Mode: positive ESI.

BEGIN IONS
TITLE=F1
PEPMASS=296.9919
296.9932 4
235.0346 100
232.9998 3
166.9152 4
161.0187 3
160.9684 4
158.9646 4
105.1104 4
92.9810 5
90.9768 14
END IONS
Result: Not annotated. RT 37 s.

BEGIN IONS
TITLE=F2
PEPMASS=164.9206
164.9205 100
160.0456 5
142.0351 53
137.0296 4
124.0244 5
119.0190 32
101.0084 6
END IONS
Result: Unknown. RT 38 s.

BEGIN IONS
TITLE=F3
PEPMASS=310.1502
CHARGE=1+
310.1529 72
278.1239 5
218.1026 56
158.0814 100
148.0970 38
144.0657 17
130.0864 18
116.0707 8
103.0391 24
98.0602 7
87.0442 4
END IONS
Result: No annotation. RT 43 s.

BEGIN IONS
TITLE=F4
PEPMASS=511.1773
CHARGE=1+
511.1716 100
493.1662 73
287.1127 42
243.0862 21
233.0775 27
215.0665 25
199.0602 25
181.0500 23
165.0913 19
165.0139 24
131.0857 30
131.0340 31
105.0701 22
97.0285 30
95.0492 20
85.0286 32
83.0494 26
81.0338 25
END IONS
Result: Not annotated. RT 45 s.

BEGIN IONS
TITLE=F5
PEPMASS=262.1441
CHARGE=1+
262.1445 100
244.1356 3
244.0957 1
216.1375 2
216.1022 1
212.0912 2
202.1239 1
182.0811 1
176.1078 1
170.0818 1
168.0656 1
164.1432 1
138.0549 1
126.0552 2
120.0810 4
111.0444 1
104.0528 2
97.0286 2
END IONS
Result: Ion formula C15H20NO3+; adduct and structure open. Estimated probability 0.96. RT 46 s.
Fragment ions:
- 97.0286 C5H5O2+ (loss of C10H15NO)
- 111.0444 C6H7O2+ (loss of C9H13NO)
- 120.0810 C8H10N+ (loss of C7H10O3)
- 126.0552 C6H8NO2+ (loss of C9H12O)
- 138.0549 C7H8NO2+ (loss of C8H12O)
- 164.1432 C11H18N+ (loss of C4H2O3)
- 168.0656 C8H10NO3+ (loss of C7H10)
- 170.0818 C8H12NO3+ (loss of C7H8)
- 176.1078 C11H14NO+ (loss of C4H6O2)
- 182.0811 C9H12NO3+ (loss of C6H8)
- 202.1239 C13H16NO+ (loss of C2H4O2)
- 216.1022 C13H14NO2+ (loss of C2H6O)
- 262.1445 C15H20NO3+ precursor
Structure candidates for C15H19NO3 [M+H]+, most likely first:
- O=C1CC2C(=CCN3C(=O)CC4CCCCC423)CO1: 7%
- CC1=C2CC34OC3(C)CC3NC34C(C)CC2OC1=O: 4%
- 2-(hex-2-enoylamino)-3-phenylpropanoic acid, CCCC=CC(=O)NC(Cc1ccccc1)C(=O)O (in silico): 3%
- other: 86%

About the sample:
Acquired on: Q Exactive
Study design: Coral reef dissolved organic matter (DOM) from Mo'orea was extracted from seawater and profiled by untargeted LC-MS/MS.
Run details: run type: standard; method: Q Exactive LC-MS/MS, PPL extract
Title: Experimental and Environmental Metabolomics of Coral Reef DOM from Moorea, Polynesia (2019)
